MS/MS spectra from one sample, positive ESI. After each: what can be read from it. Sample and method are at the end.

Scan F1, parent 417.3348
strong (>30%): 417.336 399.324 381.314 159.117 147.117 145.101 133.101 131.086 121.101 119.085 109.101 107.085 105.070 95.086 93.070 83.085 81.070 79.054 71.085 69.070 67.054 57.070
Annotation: Level 3: related to the [M+H-H2O]+ ion of Deoxycholic acid, CC(CCC(=O)O)C1CCC2C3CCC4CC(O)CCC4(C)C3CC(O)C12C, with +C3H6 (+42.0470 Da). Ion formula C27H45O3+. The link is tentative. Retention time: 0.2 min.
Peak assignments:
- 417.336 C27H45O3+ precursor
- 399.324 C27H43O2+ (H2O lost)
- 381.314 C27H41O+ (2 H2O lost)
- 159.117 C12H15+
- 147.117 C11H15+
- 145.101 C11H13+
- 133.101 C10H13+
- 131.086 C10H11+
- 121.101 C9H13+
- 119.085 C9H11+
- 109.101 C8H13+
- 107.085 C8H11+
- 105.070 C8H9+
- 95.086 C7H11+
- 93.070 C7H9+
- 83.085 C6H11+
- 81.070 C6H9+
- 79.054 C6H7+
- 69.070 C5H9+
- 67.054 C5H7+

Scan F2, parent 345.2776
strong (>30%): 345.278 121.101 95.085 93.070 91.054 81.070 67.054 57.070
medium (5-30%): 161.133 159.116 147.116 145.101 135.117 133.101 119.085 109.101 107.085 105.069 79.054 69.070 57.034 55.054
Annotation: Composition C23H37O2+; not identified further. Estimated probability 1.00. Retention time: 0.2 min.
Peak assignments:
- 345.278 C23H37O2+ precursor
- 161.133 C12H17+
- 159.116 C12H15+
- 147.116 C11H15+
- 145.101 C11H13+
- 135.117 C10H15+
- 133.101 C10H13+
- 121.101 C9H13+
- 119.085 C9H11+
- 109.101 C8H13+
- 107.085 C8H11+
- 105.069 C8H9+
- 95.085 C7H11+
- 93.070 C7H9+
- 91.054 C7H7+
- 81.070 C6H9+
- 79.054 C6H7+
- 69.070 C5H9+
- 67.054 C5H7+
- 57.070 C4H9+
- 57.034 C3H5O+
- 55.054 C4H7+

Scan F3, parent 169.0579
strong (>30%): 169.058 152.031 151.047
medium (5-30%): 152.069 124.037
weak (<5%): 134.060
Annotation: Glutamine, NC(=O)CCC(N)C(=O)O; C5H10N2O3, [M+Na]+. No standard was run. Class: Carboxylic acids and derivatives. Estimated probability 0.93. Retention time: 0.3 min.
Peak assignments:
- 169.058 C5H10N2NaO3+ precursor
- 152.031 C5H7NNaO3+ (NH3 lost)
- 151.047 C5H8N2NaO2+ (H2O lost)
- 124.037 C4H7NNaO2+ (CH3NO lost)
Candidates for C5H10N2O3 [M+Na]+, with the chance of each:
- Glutamine, NC(=O)CCC(N)C(=O)O (93%)
- other (7%)

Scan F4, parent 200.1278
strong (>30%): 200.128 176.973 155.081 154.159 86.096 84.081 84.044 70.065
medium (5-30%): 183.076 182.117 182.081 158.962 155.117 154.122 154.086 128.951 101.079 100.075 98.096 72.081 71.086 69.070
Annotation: Composition C10H18NO3+; not identified further. Estimated probability 0.97. Retention time: 0.6 min.
Peak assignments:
- 200.128 C10H18NO3+ precursor
- 182.117 C10H16NO2+ (H2O lost)
- 154.122 C9H16NO+ (CH2O2 lost)
- 154.086 C8H12NO2+ (C2H6O lost)
- 100.075 C5H10NO+
- 98.096 C6H12N+
- 86.096 C5H12N+
- 84.081 C5H10N+
- 84.044 C4H6NO+
- 72.081 C4H10N+
- 71.086 C5H11+
- 70.065 C4H8N+
- 69.070 C5H9+

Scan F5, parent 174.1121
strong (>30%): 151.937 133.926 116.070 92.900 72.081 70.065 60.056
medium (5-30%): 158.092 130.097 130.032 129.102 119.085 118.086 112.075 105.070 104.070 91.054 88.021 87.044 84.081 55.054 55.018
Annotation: Composition C8H16NO3+; not identified further. Estimated probability 0.97. Retention time: 0.8 min.
Peak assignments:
- 118.086 C5H12NO2+ (C3H4O lost)
- 116.070 C5H10NO2+ (C3H6O lost)
- 112.075 C6H10NO+ (C2H6O2 lost)
- 104.070 C4H10NO2+ (C4H6O lost)
- 91.054 C7H7+ (CH9NO3 lost)
- 87.044 C4H7O2+ (C4H9NO lost)
- 84.081 C5H10N+ (C3H6O3 lost)
- 72.081 C4H10N+
- 70.065 C4H8N+
- 55.054 C4H7+
- 55.018 C3H3O+

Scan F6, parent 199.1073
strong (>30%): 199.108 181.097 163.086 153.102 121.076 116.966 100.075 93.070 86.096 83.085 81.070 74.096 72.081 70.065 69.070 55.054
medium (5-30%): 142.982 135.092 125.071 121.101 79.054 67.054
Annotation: Composition C9H15N2O3+; not identified further. Estimated probability 0.97. Retention time: 0.8 min.
Peak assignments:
- 199.108 C9H15N2O3+ precursor
- 181.097 C9H13N2O2+ (H2O lost)
- 163.086 C9H11N2O+ (2 H2O lost)
- 153.102 C8H13N2O+ (CH2O2 lost)
- 135.092 C8H11N2+ (CH2O2 + H2O lost)
- 125.071 C6H9N2O+ (C3H6O2 lost)
- 121.076 C7H9N2+ (C2H6O3 lost)
- 100.075 C5H10NO+ (C4H5NO2 lost)
- 93.070 C7H9+
- 86.096 C5H12N+
- 83.085 C6H11+
- 81.070 C6H9+
- 79.054 C6H7+
- 74.096 C4H12N+
- 72.081 C4H10N+
- 70.065 C4H8N+
- 69.070 C5H9+
- 67.054 C5H7+
- 55.054 C4H7+

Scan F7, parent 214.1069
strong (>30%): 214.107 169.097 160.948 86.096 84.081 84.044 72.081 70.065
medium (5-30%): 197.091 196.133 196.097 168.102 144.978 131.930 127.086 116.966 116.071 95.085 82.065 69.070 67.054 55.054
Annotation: Composition C10H16NO4+; not identified further. Estimated probability 1.00. Retention time: 0.9 min.
Peak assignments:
- 214.107 C10H16NO4+ precursor
- 196.097 C10H14NO3+ (H2O lost)
- 168.102 C9H14NO2+ (CH2O2 lost)
- 116.071 C5H10NO2+ (C5H6O2 lost)
- 95.085 C7H11+
- 86.096 C5H12N+
- 84.081 C5H10N+
- 84.044 C4H6NO+
- 82.065 C5H8N+
- 72.081 C4H10N+
- 70.065 C4H8N+
- 69.070 C5H9+
- 67.054 C5H7+
- 55.054 C4H7+

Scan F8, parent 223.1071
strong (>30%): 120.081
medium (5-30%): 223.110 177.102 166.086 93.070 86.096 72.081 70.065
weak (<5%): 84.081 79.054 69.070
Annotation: Composition C11H15N2O3+; not identified further. Class: Carboxylic acids and derivatives. Estimated probability 1.00. Retention time: 1.1 min.
Peak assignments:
- 177.102 C10H13N2O+ (CH2O2 lost)
- 166.086 C9H12NO2+ (C2H3NO lost)
- 120.081 C8H10N+
- 93.070 C7H9+
- 86.096 C5H12N+
- 84.081 C5H10N+
- 79.054 C6H7+
- 72.081 C4H10N+
- 70.065 C4H8N+
- 69.070 C5H9+

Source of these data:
Organism: Mus musculus
Acquired on: Q Exactive
Study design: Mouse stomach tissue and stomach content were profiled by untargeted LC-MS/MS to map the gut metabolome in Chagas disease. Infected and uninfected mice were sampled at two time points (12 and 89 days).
Health: Chagas disease (infected)
Time: 89 days
Stomach position: middle
Material: stomach tissue
Method: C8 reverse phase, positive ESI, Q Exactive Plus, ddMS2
Project: Mice GIMap Stomach Positive
